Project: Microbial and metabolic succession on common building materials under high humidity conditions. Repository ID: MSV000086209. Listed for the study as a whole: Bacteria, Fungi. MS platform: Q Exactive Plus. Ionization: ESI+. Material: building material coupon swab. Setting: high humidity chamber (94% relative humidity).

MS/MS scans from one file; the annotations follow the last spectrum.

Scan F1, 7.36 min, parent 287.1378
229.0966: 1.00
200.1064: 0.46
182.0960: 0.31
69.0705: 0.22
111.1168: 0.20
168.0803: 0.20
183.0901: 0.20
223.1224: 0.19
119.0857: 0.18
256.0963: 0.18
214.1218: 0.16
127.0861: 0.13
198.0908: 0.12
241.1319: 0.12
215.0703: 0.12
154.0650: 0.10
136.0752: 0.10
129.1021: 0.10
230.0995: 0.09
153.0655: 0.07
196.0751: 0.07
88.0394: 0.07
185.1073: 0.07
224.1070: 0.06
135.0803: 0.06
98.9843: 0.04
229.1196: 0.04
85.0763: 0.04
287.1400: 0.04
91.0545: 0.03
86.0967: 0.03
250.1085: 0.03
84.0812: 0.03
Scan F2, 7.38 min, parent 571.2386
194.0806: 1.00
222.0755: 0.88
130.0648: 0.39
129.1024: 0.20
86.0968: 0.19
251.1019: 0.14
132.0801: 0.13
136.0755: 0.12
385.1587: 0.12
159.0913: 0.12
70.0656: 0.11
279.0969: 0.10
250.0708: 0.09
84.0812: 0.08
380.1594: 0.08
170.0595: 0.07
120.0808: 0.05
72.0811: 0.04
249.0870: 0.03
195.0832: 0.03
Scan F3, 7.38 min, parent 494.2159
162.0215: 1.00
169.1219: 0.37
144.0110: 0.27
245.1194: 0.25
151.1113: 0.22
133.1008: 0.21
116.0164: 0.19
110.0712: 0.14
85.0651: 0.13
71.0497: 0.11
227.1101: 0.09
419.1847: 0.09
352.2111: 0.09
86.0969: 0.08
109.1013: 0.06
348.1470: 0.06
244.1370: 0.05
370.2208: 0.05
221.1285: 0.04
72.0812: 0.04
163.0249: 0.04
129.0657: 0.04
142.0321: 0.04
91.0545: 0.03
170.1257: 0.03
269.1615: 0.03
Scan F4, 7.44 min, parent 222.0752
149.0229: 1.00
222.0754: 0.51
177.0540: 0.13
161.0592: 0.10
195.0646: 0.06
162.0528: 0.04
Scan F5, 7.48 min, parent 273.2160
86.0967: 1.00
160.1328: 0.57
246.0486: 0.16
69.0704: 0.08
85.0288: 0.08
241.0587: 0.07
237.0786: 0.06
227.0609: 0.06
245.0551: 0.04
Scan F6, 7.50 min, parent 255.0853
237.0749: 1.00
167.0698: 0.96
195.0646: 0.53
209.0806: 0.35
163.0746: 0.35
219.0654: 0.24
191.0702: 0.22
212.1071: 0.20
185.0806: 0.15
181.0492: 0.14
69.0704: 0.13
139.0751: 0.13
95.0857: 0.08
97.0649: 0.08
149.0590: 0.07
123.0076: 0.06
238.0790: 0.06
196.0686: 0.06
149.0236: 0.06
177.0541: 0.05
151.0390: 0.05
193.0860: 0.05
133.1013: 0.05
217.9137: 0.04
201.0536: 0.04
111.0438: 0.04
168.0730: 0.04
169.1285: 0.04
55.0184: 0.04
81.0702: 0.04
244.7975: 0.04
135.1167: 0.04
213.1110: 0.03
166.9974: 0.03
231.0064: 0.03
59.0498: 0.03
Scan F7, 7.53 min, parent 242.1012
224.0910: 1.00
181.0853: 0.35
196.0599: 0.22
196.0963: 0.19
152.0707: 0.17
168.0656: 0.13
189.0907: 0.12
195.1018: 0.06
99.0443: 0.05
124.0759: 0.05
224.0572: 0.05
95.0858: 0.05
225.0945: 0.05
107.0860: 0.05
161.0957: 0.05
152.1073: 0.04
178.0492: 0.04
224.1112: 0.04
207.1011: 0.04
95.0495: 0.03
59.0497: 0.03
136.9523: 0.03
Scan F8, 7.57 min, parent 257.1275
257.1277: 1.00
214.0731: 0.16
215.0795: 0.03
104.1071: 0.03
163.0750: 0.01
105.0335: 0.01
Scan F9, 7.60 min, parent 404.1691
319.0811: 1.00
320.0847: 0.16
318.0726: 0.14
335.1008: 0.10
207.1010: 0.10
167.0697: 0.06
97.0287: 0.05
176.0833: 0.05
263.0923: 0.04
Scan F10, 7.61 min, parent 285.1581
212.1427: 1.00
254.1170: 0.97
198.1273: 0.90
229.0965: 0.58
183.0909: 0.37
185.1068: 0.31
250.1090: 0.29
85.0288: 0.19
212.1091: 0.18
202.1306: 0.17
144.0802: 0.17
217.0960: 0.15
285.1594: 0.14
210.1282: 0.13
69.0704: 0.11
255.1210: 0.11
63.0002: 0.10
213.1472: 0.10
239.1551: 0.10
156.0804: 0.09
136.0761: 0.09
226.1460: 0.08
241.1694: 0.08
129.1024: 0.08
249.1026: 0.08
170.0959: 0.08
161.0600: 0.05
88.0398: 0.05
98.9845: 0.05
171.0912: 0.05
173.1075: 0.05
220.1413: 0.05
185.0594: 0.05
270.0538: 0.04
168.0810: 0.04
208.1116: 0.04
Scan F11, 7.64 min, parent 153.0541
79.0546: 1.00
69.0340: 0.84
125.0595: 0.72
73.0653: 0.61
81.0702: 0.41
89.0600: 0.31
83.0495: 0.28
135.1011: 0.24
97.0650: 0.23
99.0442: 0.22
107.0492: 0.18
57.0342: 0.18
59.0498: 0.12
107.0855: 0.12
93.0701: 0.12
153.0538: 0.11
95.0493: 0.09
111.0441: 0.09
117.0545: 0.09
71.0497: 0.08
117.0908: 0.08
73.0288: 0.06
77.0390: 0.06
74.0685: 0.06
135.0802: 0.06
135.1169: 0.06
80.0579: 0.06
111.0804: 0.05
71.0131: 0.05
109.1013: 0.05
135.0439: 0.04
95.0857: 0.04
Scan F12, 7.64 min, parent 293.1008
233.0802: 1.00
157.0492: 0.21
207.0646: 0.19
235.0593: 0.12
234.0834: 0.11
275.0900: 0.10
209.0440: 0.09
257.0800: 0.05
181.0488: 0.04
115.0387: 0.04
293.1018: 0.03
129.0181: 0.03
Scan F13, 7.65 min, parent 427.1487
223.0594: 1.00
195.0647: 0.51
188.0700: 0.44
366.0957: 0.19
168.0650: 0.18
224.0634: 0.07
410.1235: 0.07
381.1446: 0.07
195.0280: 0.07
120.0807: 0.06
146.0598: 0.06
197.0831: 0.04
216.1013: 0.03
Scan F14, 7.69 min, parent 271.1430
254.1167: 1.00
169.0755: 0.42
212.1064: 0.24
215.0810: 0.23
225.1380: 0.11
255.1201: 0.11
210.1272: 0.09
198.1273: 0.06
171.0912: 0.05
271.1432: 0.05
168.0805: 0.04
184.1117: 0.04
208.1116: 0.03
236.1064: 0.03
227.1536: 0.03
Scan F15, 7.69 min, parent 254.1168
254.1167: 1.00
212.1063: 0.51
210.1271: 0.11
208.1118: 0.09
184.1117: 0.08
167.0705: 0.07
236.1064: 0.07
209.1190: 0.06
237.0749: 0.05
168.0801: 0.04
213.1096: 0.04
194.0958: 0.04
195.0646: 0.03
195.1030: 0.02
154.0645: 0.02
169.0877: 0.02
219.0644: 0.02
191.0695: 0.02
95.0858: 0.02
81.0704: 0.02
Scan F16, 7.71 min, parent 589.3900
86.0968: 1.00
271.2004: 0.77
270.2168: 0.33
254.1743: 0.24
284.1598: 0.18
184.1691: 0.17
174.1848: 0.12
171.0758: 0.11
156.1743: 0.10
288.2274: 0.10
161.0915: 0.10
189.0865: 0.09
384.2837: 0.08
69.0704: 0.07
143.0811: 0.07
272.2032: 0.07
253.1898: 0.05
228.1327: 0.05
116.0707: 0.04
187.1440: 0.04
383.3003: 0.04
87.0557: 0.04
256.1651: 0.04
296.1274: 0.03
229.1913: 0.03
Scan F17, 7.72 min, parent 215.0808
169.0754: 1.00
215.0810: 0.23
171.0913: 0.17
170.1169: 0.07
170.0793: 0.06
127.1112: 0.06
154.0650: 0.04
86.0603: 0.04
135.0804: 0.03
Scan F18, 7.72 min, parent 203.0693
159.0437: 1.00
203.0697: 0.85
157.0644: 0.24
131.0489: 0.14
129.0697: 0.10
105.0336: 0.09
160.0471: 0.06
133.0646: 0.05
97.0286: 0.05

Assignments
F1 (287.1378): Likely formula C16H18N2O3 ([M+H]+, ion C16H19N2O3+).
Peaks: 69.0705: C5H9+; 88.0394: C3H6NO2+; 111.1168: C8H15+; 119.0857: C9H11+; 127.0861: C6H11N2O+; 129.1021: C6H13N2O+; 135.0803: C9H11O+; 136.0752: C8H10NO+; 153.0655: C7H9N2O2+; 154.0650: C11H8N+; 168.0803: C12H10N+; 182.0960: C13H12N+; 185.1073: C12H13N2+; 196.0751: C13H10NO+ (C3H9NO2 lost); 198.0908: C13H12NO+ (C3H7NO2 lost); 200.1064: C13H14NO+ (C3H5NO2 lost); 214.1218: C14H16NO+ (C2H3NO2 lost); 215.0703: C13H11O3+ (C3H8N2 lost); 223.1224: C15H15N2+ (CH2O2 + H2O lost); 224.1070: C15H14NO+ (CH5NO2 lost); 229.0966: C13H13N2O2+ (C3H6O lost); 256.0963: C15H14NO3+ (CH5N lost); 287.1400: C16H19N2O3+ precursor
F2 (571.2386): Likely formula C28H34N4O9 ([M+H]+, ion C28H35N4O9+). Class: Carboxylic acids and derivatives.
Peaks: 70.0656: C4H8N+; 72.0811: C4H10N+; 84.0812: C5H10N+; 86.0968: C5H12N+; 120.0808: C8H10N+; 129.1024: C6H13N2O+; 130.0648: C9H8N+; 132.0801: C9H10N+; 136.0755: C8H10NO+; 159.0913: C10H11N2+; 170.0595: C11H8NO+; 194.0806: C10H12NO3+; 222.0755: C11H12NO4+; 250.0708: C12H12NO5+; 251.1019: C12H15N2O4+; 279.0969: C13H15N2O5+; 380.1594: C21H22N3O4+; 385.1587: C17H25N2O8+
Candidates for C28H34N4O9 [M+H]+, with the chance of each: TMC-2A, COc1c(O)cc2c(c1O)CN(C(=O)C(N)Cc1c[nH]c3ccccc13)C(C(=O)NC(CC(CO)CO)C(=O)O)C2, p=0.50; COc1cc2c(c(O)c1O)CC(C(=O)NC(CC(CO)CO)C(=O)O)N(C(=O)C(N)Cc1c[nH]c3ccccc13)C2 (in silico), p=0.04; none of these, p=0.46
F3 (494.2159): Likely formula C20H35N3O9S ([M+H]+, ion C20H36N3O9S+).
Peaks: 71.0497: C4H7O+; 72.0812: C4H10N+; 85.0651: C5H9O+; 86.0969: C5H12N+; 109.1013: C8H13+; 110.0712: C5H8N3+; 116.0164: C4H6NOS+; 133.1008: C10H13+; 144.0110: C5H6NO2S+; 151.1113: C10H15O+; 162.0215: C5H8NO3S+; 169.1219: C10H17O2+; 221.1285: C12H17N2O2+; 227.1101: C12H19O2S+; 244.1370: C12H22NO2S+; 348.1470: C15H26NO6S+; 352.2111: C19H30NO5+; 370.2208: C19H32NO6+; 419.1847: C18H31N2O7S+ (C2H5NO2 lost)
Candidates for C20H35N3O9S [M+H]+, with the chance of each: NC(CCC(=O)NC(CSC(CCCCCCCO)CC(=O)O)C(=O)NCC(=O)O)C(=O)O (in silico), p=0.18; none of these, p=0.82
F4 (222.0752): Ion formula C11H12NO4+; adduct and structure open.
Peaks: 149.0229: C8H5O3+ (C3H7NO lost); 161.0592: C10H9O2+ (CH3NO2 lost); 177.0540: C10H9O3+ (CH3NO lost); 195.0646: C10H11O4+ (HCN lost); 222.0754: C11H12NO4+ precursor
F5 (273.2160): Likely formula C14H28N2O3 ([M+H]+, ion C14H29N2O3+). Class: Carboxylic acids and derivatives.
Peaks: 69.0704: C5H9+; 85.0288: C4H5O2+; 86.0967: C5H12N+; 160.1328: C8H18NO2+
F6 (255.0853): Likely formula C12H14O6 ([M+H]+, ion C12H15O6+).
Peaks: 69.0704: C5H9+; 95.0857: C7H11+; 97.0649: C6H9O+; 111.0438: C6H7O2+; 133.1013: C10H13+; 139.0751: C8H11O2+; 149.0236: C8H5O3+; 149.0590: C9H9O2+; 151.0390: C8H7O3+; 163.0746: C10H11O2+ (C2H4O4 lost); 167.0698: C9H11O3+ (C3H4O3 lost); 177.0541: C10H9O3+ (C2H6O3 lost); 181.0492: C9H9O4+ (C3H6O2 lost); 185.0806: C9H13O4+ (C3H2O2 lost); 191.0702: C11H11O3+ (CH2O2 + H2O lost); 193.0860: C11H13O3+ (CH2O3 lost); 195.0646: C10H11O4+ (C2H4O2 lost); 201.0536: C12H9O3+ (3 H2O lost); 209.0806: C11H13O4+ (CH2O2 lost); 219.0654: C12H11O4+ (2 H2O lost); 237.0749: C12H13O5+ (H2O lost)
F7 (242.1012): Likely formula C11H15NO5 ([M+H]+, ion C11H16NO5+).
Peaks: 95.0858: C7H11+; 99.0443: C5H7O2+; 107.0860: C8H11+; 124.0759: C7H10NO+; 152.0707: C8H10NO2+ (C3H6O3 lost); 152.1073: C9H14NO+ (C2H2O4 lost); 168.0656: C8H10NO3+ (C3H6O2 lost); 178.0492: C9H8NO3+ (C2H8O2 lost); 181.0853: C10H13O3+ (CH3NO2 lost); 196.0599: C9H10NO4+ (C2H6O lost); 196.0963: C10H14NO3+ (CH2O2 lost); 224.0910: C11H14NO4+ (H2O lost)
F8 (257.1275): Ion formula C15H17N2O2+; adduct and structure open.
Peaks: 163.0750: C10H11O2+ (C5H6N2 lost); 214.0731: C12H10N2O2+•; 257.1277: C15H17N2O2+ precursor
F9 (404.1691): Best ion formula, uncertain: C21H26NO7+. Another ion of the same compound would help confirm this.
Peaks: 97.0287: C5H5O2+; 167.0697: C9H11O3+; 207.1010: C12H15O3+; 318.0726: C16H14O7+•; 319.0811: C16H15O7+ (C5H11N lost)
F10 (285.1581): Likely formula C17H20N2O2 ([M+H]+, ion C17H21N2O2+).
Peaks: 69.0704: C5H9+; 85.0288: C4H5O2+; 88.0398: C3H6NO2+; 129.1024: C6H13N2O+; 136.0761: C8H10NO+; 144.0802: C10H10N+; 156.0804: C11H10N+; 161.0600: C10H9O2+; 168.0810: C12H10N+; 170.0959: C12H12N+; 171.0912: C11H11N2+; 173.1075: C11H13N2+; 183.0909: C12H11N2+; 185.0594: C12H9O2+; 185.1068: C12H13N2+; 198.1273: C14H16N+ (C3H5NO2 lost); 208.1116: C15H14N+ (C2H7NO2 lost); 210.1282: C15H16N+ (C2H5NO2 lost); 212.1427: C15H18N+ (C2H3NO2 lost); 217.0960: C12H13N2O2+ (C5H8 lost); 229.0965: C13H13N2O2+ (C4H8 lost); 239.1551: C16H19N2+ (CH2O2 lost); 241.1694: C16H21N2+ (CO2 lost); 254.1170: C16H16NO2+ (CH5N lost); 285.1594: C17H21N2O2+ precursor
Candidates for C17H20N2O2 [M+H]+, with the chance of each: Penipaline A, CC(C)=CCc1cccc2c3c([nH]c12)CNC(C(=O)O)C3, p=0.36; CC(C)=CC1c2cccc3[nH]cc(c23)CC(C(=O)O)N1C (in silico), p=0.04; none of these, p=0.60
F11 (153.0541): Ion formula C8H9O3+; adduct and structure open.
Peaks: 57.0342: C3H5O+ (C5H4O2 lost); 69.0340: C4H5O+ (C4H4O2 lost); 71.0131: C3H3O2+ (C5H6O lost); 71.0497: C4H7O+ (C4H2O2 lost); 73.0288: C3H5O2+ (C5H4O lost); 77.0390: C6H5+ (C2H4O3 lost); 79.0546: C6H7+ (C2H2O3 lost); 81.0702: C6H9+ (C2O3 lost); 83.0495: C5H7O+ (C3H2O2 lost); 95.0493: C6H7O+ (C2H2O2 lost); 97.0650: C6H9O+ (C2O2 lost); 99.0442: C5H7O2+ (C3H2O lost); 107.0492: C7H7O+ (CH2O2 lost); 111.0441: C6H7O2+ (C2H2O lost); 125.0595: C7H9O2+ (CO lost); 153.0538: C8H9O3+ precursor
F12 (293.1008): Likely formula C15H16O6 ([M+H]+, ion C15H17O6+).
Peaks: 157.0492: C7H9O4+; 207.0646: C11H11O4+ (C4H6O2 lost); 209.0440: C10H9O5+ (C5H8O lost); 233.0802: C13H13O4+ (C2H4O2 lost); 235.0593: C12H11O5+ (C3H6O lost); 257.0800: C15H13O4+ (2 H2O lost); 293.1018: C15H17O6+ precursor
F13 (427.1487): Likely formula C22H22N2O7 ([M+H]+, ion C22H23N2O7+).
Peaks: 120.0807: C8H10N+; 146.0598: C9H8NO+; 168.0650: C8H10NO3+; 188.0700: C11H10NO2+; 195.0280: C9H7O5+; 195.0647: C10H11O4+; 223.0594: C11H11O5+; 366.0957: C20H16NO6+ (C2H7NO lost); 381.1446: C21H21N2O5+ (CH2O2 lost); 410.1235: C22H20NO7+ (NH3 lost)
F14 (271.1430): Ion formula C16H19N2O2+; adduct and structure open.
Peaks: 168.0805: C12H10N+; 169.0755: C11H9N2+; 171.0912: C11H11N2+; 198.1273: C14H16N+ (C2H3NO2 lost); 210.1272: C15H16N+ (CH3NO2 lost); 212.1064: C14H14NO+ (C2H5NO lost); 215.0810: C12H11N2O2+ (C4H8 lost); 225.1380: C15H17N2+ (CH2O2 lost); 254.1167: C16H16NO2+ (NH3 lost); 271.1432: C16H19N2O2+ precursor
F15 (254.1168): Ion formula C16H16NO2+; adduct and structure open.
Peaks: 154.0645: C11H8N+; 168.0801: C12H10N+ (C4H6O2 lost); 184.1117: C13H14N+ (C3H2O2 lost); 194.0958: C14H12N+ (C2H4O2 lost); 208.1118: C15H14N+ (CH2O2 lost); 209.1190: C15H15N+•; 210.1271: C15H16N+ (CO2 lost); 212.1063: C14H14NO+ (C2H2O lost); 236.1064: C16H14NO+ (H2O lost); 254.1167: C16H16NO2+ precursor
F16 (589.3900): Likely formula C27H52N6O8 ([M+H]+, ion C27H53N6O8+).
Peaks: 69.0704: C5H9+; 86.0968: C5H12N+; 116.0707: C5H10NO2+; 143.0811: C6H11N2O2+; 156.1743: C10H22N+; 161.0915: C6H13N2O3+; 171.0758: C7H11N2O3+; 174.1848: C10H24NO+; 184.1691: C11H22NO+; 187.1440: C9H19N2O2+; 189.0865: C7H13N2O4+; 254.1743: C14H24NO3+; 270.2168: C14H28N3O2+; 284.1598: C13H22N3O4+; 288.2274: C14H30N3O3+; 383.3003: C20H39N4O3+
F17 (215.0808): Ion formula C12H11N2O2+; adduct and structure open.
Peaks: 169.0754: C11H9N2+ (CH2O2 lost); 171.0913: C11H11N2+ (CO2 lost); 215.0810: C12H11N2O2+ precursor
F18 (203.0693): Ion formula C12H11O3+; adduct and structure open.
Peaks: 97.0286: C5H5O2+; 105.0336: C7H5O+ (C5H6O2 lost); 129.0697: C10H9+ (C2H2O3 lost); 131.0489: C9H7O+ (C3H4O2 lost); 133.0646: C9H9O+ (C3H2O2 lost); 157.0644: C11H9O+ (CH2O2 lost); 159.0437: C10H7O2+ (C2H4O lost); 203.0697: C12H11O3+ precursor
